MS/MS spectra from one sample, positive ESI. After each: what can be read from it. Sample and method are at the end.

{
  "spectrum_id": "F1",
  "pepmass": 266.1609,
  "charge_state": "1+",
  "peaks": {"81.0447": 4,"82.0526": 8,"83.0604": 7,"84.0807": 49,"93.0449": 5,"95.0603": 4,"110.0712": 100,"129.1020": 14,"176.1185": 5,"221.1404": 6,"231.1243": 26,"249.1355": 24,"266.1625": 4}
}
The ion is C12H20N5O2+. Class: Carboxylic acids and derivatives. Retention 17.1 min. Energy setting: 50.
Peak assignments: 83.0604 C4H7N2+ (loss of C8H13N3O2) | 84.0807 C5H10N+ (loss of C7H10N4O2) | 93.0449 C5H5N2+ (loss of C7H15N3O2) | 110.0712 C5H8N3+ (loss of C7H12N2O2) | 129.1020 C6H13N2O+ (loss of C6H7N3O) | 176.1185 C10H14N3+ (loss of C2H6N2O2) | 231.1243 C12H15N4O+ (loss of H2O + NH3) | 266.1625 C12H20N5O2+ precursor

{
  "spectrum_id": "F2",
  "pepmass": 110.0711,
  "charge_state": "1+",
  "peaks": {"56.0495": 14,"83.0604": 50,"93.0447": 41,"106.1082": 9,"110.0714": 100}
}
The ion is C5H8N3+. May be an in-source fragment. Retention 17.1 min. Energy setting: 50.
Peak assignments: 56.0495 C3H6N+ (loss of C2H2N2) | 83.0604 C4H7N2+ (loss of HCN) | 93.0447 C5H5N2+ (loss of NH3) | 110.0714 C5H8N3+ precursor

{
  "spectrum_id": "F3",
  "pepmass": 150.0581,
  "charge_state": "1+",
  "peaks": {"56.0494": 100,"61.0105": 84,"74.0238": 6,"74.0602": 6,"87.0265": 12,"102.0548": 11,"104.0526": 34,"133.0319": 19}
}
Methionine, C5H11NO2S, [M+H]+, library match (level 2). SMILES CSCCC(N)C(=O)O. (Organic acids and derivatives > Carboxylic acids and derivatives). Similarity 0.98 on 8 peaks. Retention 17.1 min. Energy setting: 50.
Peak assignments: 56.0494 C3H6N+ (loss of C2H6O2S) | 61.0105 C2H5S+ (loss of C3H7NO2) | 74.0238 C2H4NO2+ (loss of C3H8S) | 74.0602 C3H8NO+ (loss of C2H4OS) | 87.0265 C4H7S+ (loss of CH5NO2) | 102.0548 C4H8NO2+ (loss of CH4S) | 104.0526 C4H10NS+ (loss of CH2O2) | 133.0319 C5H9O2S+ (loss of NH3)

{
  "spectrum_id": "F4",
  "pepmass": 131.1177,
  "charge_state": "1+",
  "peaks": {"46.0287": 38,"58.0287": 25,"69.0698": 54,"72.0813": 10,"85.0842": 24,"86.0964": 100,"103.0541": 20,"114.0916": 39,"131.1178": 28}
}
Likely formula C6H14N2O ([M+H]+, ion C6H15N2O+). Class: Carboxylic acids and derivatives. Retention 17.1 min. Energy setting: 50.
Chance of each structure for C6H14N2O [M+H]+: N-(5-aminopentyl)formamide, NCCCCCNC=O 0.45 | other 0.55
Peak assignments: 46.0287 CH4NO+ (loss of C5H11N) | 58.0287 C2H4NO+ (loss of C4H11N) | 69.0698 C5H9+ (loss of CH6N2O) | 72.0813 C4H10N+ (loss of C2H5NO) | 86.0964 C5H12N+ (loss of CH3NO) | 114.0916 C6H12NO+ (loss of NH3) | 131.1178 C6H15N2O+ precursor

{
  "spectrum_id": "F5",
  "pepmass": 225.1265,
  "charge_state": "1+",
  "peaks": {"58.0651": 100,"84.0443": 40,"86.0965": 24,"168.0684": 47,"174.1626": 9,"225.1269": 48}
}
The ion is C8H21N2O3S+. Class: Organic sulfonic acids and derivatives. Retention 17.1 min. Energy setting: 50.
Chance of each structure for C8H21N2O3S [M]+: 3-aminopropyl-dimethyl-(3-sulfopropyl)azanium, C[N+](C)(CCCN)CCCS(=O)(=O)O 0.30 | other 0.70
Peak assignments: 58.0651 C3H8N+ (loss of C5H13NO3S) | 84.0443 C4H6NO+ (loss of C4H15NO2S) | 86.0965 C5H12N+ (loss of C3H9NO3S) | 168.0684 C5H14NO3S+ (loss of C3H7N) | 225.1269 C8H21N2O3S+ precursor

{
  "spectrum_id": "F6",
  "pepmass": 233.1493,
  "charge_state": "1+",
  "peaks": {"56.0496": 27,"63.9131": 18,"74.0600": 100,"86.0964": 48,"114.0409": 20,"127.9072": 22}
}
Likely formula C10H20N2O4 ([M+H]+, ion C10H21N2O4+). Class: Carboxylic acids and derivatives. Retention 17.1 min. Energy setting: 50.
Chance of each structure for C10H20N2O4 [M+H]+: Threonylleucine, CC(C)CC(NC(=O)C(N)C(C)O)C(=O)O 0.11 | Thr-Ile, CCC(C)C(NC(=O)C(N)C(C)O)C(=O)O 0.05 | other 0.84
Peak assignments: 56.0496 C3H6N+ (loss of C7H15NO4) | 74.0600 C3H8NO+ (loss of C7H13NO3) | 86.0964 C5H12N+ (loss of C5H9NO4)

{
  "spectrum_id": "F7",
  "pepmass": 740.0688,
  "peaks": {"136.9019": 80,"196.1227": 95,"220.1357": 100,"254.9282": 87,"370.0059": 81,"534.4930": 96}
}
No annotation. Retention 17.1 min. Energy setting: 50.

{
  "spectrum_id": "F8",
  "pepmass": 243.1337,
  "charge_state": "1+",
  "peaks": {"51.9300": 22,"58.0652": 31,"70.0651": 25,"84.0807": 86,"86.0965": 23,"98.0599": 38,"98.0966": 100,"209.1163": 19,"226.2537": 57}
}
The ion is C11H19N2O4+. Retention 17.1 min. Energy setting: 50.
Peak assignments: 58.0652 C3H8N+ (loss of C8H11NO4) | 70.0651 C4H8N+ (loss of C7H11NO4) | 84.0807 C5H10N+ (loss of C6H9NO4) | 86.0965 C5H12N+ (loss of C6H7NO4) | 98.0599 C5H8NO+ (loss of C6H11NO3) | 98.0966 C6H12N+ (loss of C5H7NO4)

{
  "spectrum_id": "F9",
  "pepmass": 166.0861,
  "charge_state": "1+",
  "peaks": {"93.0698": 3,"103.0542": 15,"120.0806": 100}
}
Level 2: Phenylalanine | C9H11NO2 | [M+H]+ | NC(Cc1ccccc1)C(=O)O. (Organic acids and derivatives / Carboxylic acids and derivatives). Retention 17.1 min. Energy setting: 50.
Peak assignments: 93.0698 C7H9+ (loss of C2H3NO2) | 103.0542 C8H7+ (loss of CH5NO2) | 120.0806 C8H10N+ (loss of CH2O2)

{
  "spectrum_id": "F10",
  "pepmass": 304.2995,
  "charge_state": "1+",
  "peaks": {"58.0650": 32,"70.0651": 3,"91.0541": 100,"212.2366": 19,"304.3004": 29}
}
Benzododecinium, CCCCCCCCCCCC[N+](C)(C)Cc1ccccc1 or a close isomer (C21H38N, [M]+). Class: Benzene and substituted derivatives. Retention 17.1 min. Energy setting: 50.
Chance of each structure for C21H38N [M]+: Benzododecinium, CCCCCCCCCCCC[N+](C)(C)Cc1ccccc1 0.97 | other 0.03
Peak assignments: 58.0650 C3H8N+ | 91.0541 C7H7+ | 212.2366 C14H30N+ (loss of C7H8) | 304.3004 C21H38N+ precursor

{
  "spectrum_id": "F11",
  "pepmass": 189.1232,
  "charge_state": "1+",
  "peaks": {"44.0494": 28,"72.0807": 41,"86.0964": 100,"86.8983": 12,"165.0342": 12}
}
The ion is C8H17N2O3+. Class: Carboxylic acids and derivatives. May be an in-source fragment. Retention 17.1 min. Energy setting: 50.
Peak assignments: 44.0494 C2H6N+ (loss of C6H11NO3) | 72.0807 C4H10N+ (loss of C4H7NO3) | 86.0964 C5H12N+ (loss of C3H5NO3)

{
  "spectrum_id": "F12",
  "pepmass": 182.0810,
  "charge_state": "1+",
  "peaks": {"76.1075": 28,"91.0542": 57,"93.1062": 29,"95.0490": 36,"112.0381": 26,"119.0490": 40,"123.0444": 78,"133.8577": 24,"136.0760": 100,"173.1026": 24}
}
Formula C9H11NO3, ion [M+H]+. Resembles Tyrosine (NC(Cc1ccc(O)cc1)C(=O)O) but not peak for peak; possibly an isomer. Class: Organic acids and derivatives > Carboxylic acids and derivatives. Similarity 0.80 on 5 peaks. Retention 17.1 min. Energy setting: 50.
Peak assignments: 91.0542 C7H7+ (loss of C2H5NO3) | 95.0490 C6H7O+ (loss of C3H5NO2) | 119.0490 C8H7O+ (loss of CH5NO2) | 123.0444 C7H7O2+ (loss of C2H5NO) | 136.0760 C8H10NO+ (loss of CH2O2)

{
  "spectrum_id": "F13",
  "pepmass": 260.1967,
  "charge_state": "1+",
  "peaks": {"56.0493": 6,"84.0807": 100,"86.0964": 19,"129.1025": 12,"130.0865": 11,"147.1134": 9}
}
[M+H]+, C12H25N3O3, CC(C)CC(NC(=O)C(N)CCCCN)C(=O)O, H-Lys-Leu-OH [level 2] Ambiguous: Lysyl-Isoleucine (CCC(C)C(NC(=O)C(N)CCCCN)C(=O)O) fits too. (Organic acids and derivatives / Carboxylic acids and derivatives). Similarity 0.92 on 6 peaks. Retention 17.1 min. Energy setting: 50.
Peak assignments: 56.0493 C3H6N+ | 84.0807 C5H10N+ (loss of C7H16N2O3) | 86.0964 C5H12N+ (loss of C7H14N2O3) | 129.1025 C6H13N2O+ (loss of C6H13NO2) | 130.0865 C6H12NO2+ (loss of C6H14N2O) | 147.1134 C6H15N2O2+ (loss of C6H11NO)

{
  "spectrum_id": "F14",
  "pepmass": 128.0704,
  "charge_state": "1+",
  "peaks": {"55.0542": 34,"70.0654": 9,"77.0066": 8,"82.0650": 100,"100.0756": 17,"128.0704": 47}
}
The ion is C6H10NO2+. Retention 17.1 min. Energy setting: 50.
Chance of each structure: O=C(O)C1=NCCCC1 as [M+H]+ 0.31 | Isoguvacine, O=C(O)C1=CCNCC1 as [M+H]+ 0.07 | O=C(O)C1CCC(O)CN1 as [M+H-H2O]+ 0.04 | 4-Methylene-proline, C=C1CNC(C(=O)O)C1 as [M+H]+ 0.04 | other 0.54
Peak assignments: 55.0542 C4H7+ (loss of C2H3NO2) | 70.0654 C4H8N+ (loss of C2H2O2) | 82.0650 C5H8N+ (loss of CH2O2) | 100.0756 C5H10NO+ (loss of CO) | 128.0704 C6H10NO2+ precursor

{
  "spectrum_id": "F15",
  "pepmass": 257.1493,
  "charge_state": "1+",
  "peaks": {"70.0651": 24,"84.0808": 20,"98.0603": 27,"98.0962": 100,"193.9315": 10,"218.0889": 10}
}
Likely formula C12H20N2O4 ([M+H]+, ion C12H21N2O4+). Class: Carboxylic acids and derivatives. Retention 17.1 min. Energy setting: 50.
Chance of each structure for C12H20N2O4 [M+H]+: CCC(C)C(NC(=O)CN1CCCC1=O)C(=O)O 0.10 | CC(C)CC(NC(=O)C1CCCN1C=O)C(=O)O (in silico) 0.06 | CCC(C)C(NC(=O)C1CCCN1C=O)C(=O)O (in silico) 0.05 | CC(C)CC(NC(=O)CN1CCCC1=O)C(=O)O 0.03 | other 0.76
Peak assignments: 70.0651 C4H8N+ (loss of C8H13NO4) | 84.0808 C5H10N+ (loss of C7H11NO4) | 98.0603 C5H8NO+ (loss of C7H13NO3) | 98.0962 C6H12N+ (loss of C6H9NO4)

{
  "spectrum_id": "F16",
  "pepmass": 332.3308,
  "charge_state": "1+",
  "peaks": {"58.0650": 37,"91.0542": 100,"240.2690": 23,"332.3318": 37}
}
Benzyl-dimethyl-tetradecylammonium, CCCCCCCCCCCCCC[N+](C)(C)Cc1ccccc1 or a close isomer (C23H42N, [M]+). Class: Benzene and substituted derivatives. Retention 17.2 min. Energy setting: 50.
Chance of each structure for C23H42N [M]+: Benzyl-dimethyl-tetradecylammonium, CCCCCCCCCCCCCC[N+](C)(C)Cc1ccccc1 0.97 | other 0.03
Peak assignments: 58.0650 C3H8N+ | 91.0542 C7H7+ | 240.2690 C16H34N+ (loss of C7H8) | 332.3318 C23H42N+ precursor

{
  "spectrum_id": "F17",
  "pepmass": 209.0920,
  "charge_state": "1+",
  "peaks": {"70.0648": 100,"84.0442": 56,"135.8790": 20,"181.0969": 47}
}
The ion is C10H13N2O3+. Class: Carboxylic acids and derivatives. Retention 17.2 min. Energy setting: 50.
Chance of each structure: 1,7-diazatricyclo[7.3.0.03,7]dodecane-2,6,8-trione, O=C1C2CCC(=O)N2C(=O)C2CCCN12 as [M+H]+ 0.21 | Cyclo(Pro-Glu), O=C(O)CCC1NC(=O)C2CCCN2C1=O as [M+H-H2O]+ 0.10 | PyroGlu-Pro, O=C1CCC(C(=O)N2CCCC2C(=O)O)N1 as [M+H-H2O]+ 0.06 | other 0.63
Peak assignments: 70.0648 C4H8N+ (loss of C6H5NO3) | 84.0442 C4H6NO+ (loss of C6H7NO2) | 181.0969 C9H13N2O2+ (loss of CO)

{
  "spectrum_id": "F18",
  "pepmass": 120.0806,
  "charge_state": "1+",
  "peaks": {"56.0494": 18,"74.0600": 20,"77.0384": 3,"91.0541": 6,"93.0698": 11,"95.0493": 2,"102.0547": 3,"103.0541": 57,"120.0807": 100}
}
The ion is C8H10N+. May be an in-source fragment. Retention 17.2 min. Energy setting: 50.
Peak assignments: 56.0494 C3H6N+ (loss of C5H4) | 77.0384 C6H5+ (loss of C2H5N) | 91.0541 C7H7+ (loss of CH3N) | 93.0698 C7H9+ (loss of HCN) | 103.0541 C8H7+ (loss of NH3) | 120.0807 C8H10N+ precursor

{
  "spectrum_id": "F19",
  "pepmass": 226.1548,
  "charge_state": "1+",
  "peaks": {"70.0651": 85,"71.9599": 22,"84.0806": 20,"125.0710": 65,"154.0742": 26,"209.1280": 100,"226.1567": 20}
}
Likely formula C11H19N3O2 ([M+H]+, ion C11H20N3O2+). Class: Carboxylic acids and derivatives. Retention 17.2 min. Energy setting: 50.
Chance of each structure for C11H19N3O2 [M+H]+: NCCCCC1NC(=O)C2CCCN2C1=O 0.30 | other 0.70
Peak assignments: 70.0651 C4H8N+ (loss of C7H12N2O2) | 84.0806 C5H10N+ (loss of C6H10N2O2) | 125.0710 C6H9N2O+ (loss of C5H11NO) | 154.0742 C7H10N2O2+• | 209.1280 C11H17N2O2+ (loss of NH3) | 226.1567 C11H20N3O2+ precursor

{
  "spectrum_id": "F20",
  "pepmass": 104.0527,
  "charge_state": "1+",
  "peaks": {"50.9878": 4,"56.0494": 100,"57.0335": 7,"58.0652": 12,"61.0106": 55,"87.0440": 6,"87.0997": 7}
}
The ion is C4H10NS+. May be an in-source fragment. Retention 17.2 min. Energy setting: 50.
Peak assignments: 56.0494 C3H6N+ (loss of CH4S) | 58.0652 C3H8N+ (loss of CH2S) | 61.0106 C2H5S+ (loss of C2H5N)

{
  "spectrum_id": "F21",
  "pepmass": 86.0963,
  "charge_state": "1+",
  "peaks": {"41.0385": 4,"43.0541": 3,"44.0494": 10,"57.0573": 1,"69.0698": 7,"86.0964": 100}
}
The ion is C5H12N+. May be an in-source fragment. Retention 17.2 min. Energy setting: 50.
Peak assignments: 41.0385 C3H5+ (loss of C2H7N) | 43.0541 C3H7+ (loss of C2H5N) | 44.0494 C2H6N+ (loss of C3H6) | 69.0698 C5H9+ (loss of NH3) | 86.0964 C5H12N+ precursor

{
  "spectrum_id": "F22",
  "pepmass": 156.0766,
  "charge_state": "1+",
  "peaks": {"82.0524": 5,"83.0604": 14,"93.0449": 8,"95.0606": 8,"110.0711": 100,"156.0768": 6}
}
[M+H]+, C6H9N3O2, NC(Cc1cnc[nH]1)C(=O)O, histidine [level 2]. Compound class: Organic acids and derivatives > Carboxylic acids and derivatives. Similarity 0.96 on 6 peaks. Retention 17.2 min. Energy setting: 50.
Peak assignments: 83.0604 C4H7N2+ (loss of C2H3NO2) | 93.0449 C5H5N2+ (loss of CH5NO2) | 95.0606 C5H7N2+ (loss of CH3NO2) | 110.0711 C5H8N3+ histidine immonium | 156.0768 C6H10N3O2+ precursor

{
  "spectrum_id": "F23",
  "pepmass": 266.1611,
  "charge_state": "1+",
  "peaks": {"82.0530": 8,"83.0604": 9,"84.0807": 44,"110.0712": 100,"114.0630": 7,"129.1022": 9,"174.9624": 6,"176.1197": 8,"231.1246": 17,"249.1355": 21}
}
The ion is C12H20N5O2+. Class: Carboxylic acids and derivatives. Retention 17.2 min. Energy setting: 50.
Peak assignments: 83.0604 C4H7N2+ (loss of C8H13N3O2) | 84.0807 C5H10N+ (loss of C7H10N4O2) | 110.0712 C5H8N3+ (loss of C7H12N2O2) | 129.1022 C6H13N2O+ (loss of C6H7N3O) | 231.1246 C12H15N4O+ (loss of H2O + NH3)

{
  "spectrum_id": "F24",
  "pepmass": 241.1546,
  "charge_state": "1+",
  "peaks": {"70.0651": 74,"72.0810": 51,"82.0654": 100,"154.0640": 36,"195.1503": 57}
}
The ion is C12H21N2O3+. Class: Carboxylic acids and derivatives. Retention 17.2 min. Energy setting: 50.
Peak assignments: 70.0651 C4H8N+ (loss of C8H13NO3) | 72.0810 C4H10N+ (loss of C8H11NO3) | 82.0654 C5H8N+ (loss of C7H13NO3)

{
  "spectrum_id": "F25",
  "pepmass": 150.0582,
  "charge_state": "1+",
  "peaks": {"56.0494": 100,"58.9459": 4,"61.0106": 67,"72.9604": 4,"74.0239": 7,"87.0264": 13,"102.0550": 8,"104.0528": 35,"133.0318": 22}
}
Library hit: Methionine; C5H11NO2S; [M+H]+; CSCCC(N)C(=O)O. Belongs to Organic acids and derivatives / Carboxylic acids and derivatives. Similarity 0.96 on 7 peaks. Retention 17.2 min. Energy setting: 50.
Peak assignments: 56.0494 C3H6N+ (loss of C2H6O2S) | 61.0106 C2H5S+ (loss of C3H7NO2) | 74.0239 C2H4NO2+ (loss of C3H8S) | 87.0264 C4H7S+ (loss of CH5NO2) | 102.0550 C4H8NO2+ (loss of CH4S) | 104.0528 C4H10NS+ (loss of CH2O2) | 133.0318 C5H9O2S+ (loss of NH3)

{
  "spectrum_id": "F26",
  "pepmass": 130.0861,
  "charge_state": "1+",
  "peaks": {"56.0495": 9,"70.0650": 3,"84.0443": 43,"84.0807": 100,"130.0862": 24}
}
The ion is C6H12NO2+. Class: Carboxylic acids and derivatives. Retention 17.2 min. Energy setting: 50.
Peak assignments: 56.0495 C3H6N+ (loss of C3H6O2) | 84.0443 C4H6NO+ (loss of C2H6O) | 84.0807 C5H10N+ (loss of CH2O2) | 130.0862 C6H12NO2+ precursor

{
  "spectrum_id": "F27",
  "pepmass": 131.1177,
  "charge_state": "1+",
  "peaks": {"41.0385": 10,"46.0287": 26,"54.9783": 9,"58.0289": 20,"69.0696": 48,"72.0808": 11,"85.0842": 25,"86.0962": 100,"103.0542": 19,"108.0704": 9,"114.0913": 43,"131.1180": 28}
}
Likely formula C6H14N2O ([M+H]+, ion C6H15N2O+). Class: Carboxylic acids and derivatives. Retention 17.2 min. Energy setting: 50.
Chance of each structure for C6H14N2O [M+H]+: N-(5-aminopentyl)formamide, NCCCCCNC=O 0.45 | other 0.55
Peak assignments: 41.0385 C3H5+ (loss of C3H10N2O) | 46.0287 CH4NO+ (loss of C5H11N) | 58.0289 C2H4NO+ (loss of C4H11N) | 69.0696 C5H9+ (loss of CH6N2O) | 72.0808 C4H10N+ (loss of C2H5NO) | 86.0962 C5H12N+ (loss of CH3NO) | 114.0913 C6H12NO+ (loss of NH3) | 131.1180 C6H15N2O+ precursor

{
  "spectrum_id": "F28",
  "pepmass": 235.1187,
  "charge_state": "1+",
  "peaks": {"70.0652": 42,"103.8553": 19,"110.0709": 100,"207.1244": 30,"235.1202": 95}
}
C11H14N4O2, seen as [M+H]+; assigned to Cyclo(his-pro), O=C1C(Cc2cnc[nH]2)N=C(O)C2CCCN12. Class: Carboxylic acids and derivatives. Retention 17.2 min. Energy setting: 50.
Chance of each structure for C11H14N4O2 [M+H]+: Cyclo(his-pro), O=C1C(Cc2cnc[nH]2)N=C(O)C2CCCN12 0.96 | other 0.04
Peak assignments: 70.0652 C4H8N+ pyrrolinium (proline/pyrrolidine immonium) | 110.0709 C5H8N3+ histidine immonium | 207.1244 C10H15N4O+ (loss of CO) | 235.1202 C11H15N4O2+ precursor

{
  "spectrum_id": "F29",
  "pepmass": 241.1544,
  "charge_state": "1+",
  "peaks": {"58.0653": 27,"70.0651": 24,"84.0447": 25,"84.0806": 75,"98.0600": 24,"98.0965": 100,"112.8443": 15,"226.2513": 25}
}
The ion is C12H21N2O3+. Retention 17.2 min. Energy setting: 50.
Peak assignments: 58.0653 C3H8N+ (loss of C9H13NO3) | 70.0651 C4H8N+ (loss of C8H13NO3) | 84.0447 C4H6NO+ (loss of C8H15NO2) | 84.0806 C5H10N+ (loss of C7H11NO3) | 98.0600 C5H8NO+ (loss of C7H13NO2) | 98.0965 C6H12N+ (loss of C6H9NO3)

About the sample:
Sample origin: Escherichia coli
Instrument: Thermo Orbitrap Exploris 240
Sample: time: 4 h; dose: 4x MIC; strain: clinical isolate; material: culture supernatant
Study: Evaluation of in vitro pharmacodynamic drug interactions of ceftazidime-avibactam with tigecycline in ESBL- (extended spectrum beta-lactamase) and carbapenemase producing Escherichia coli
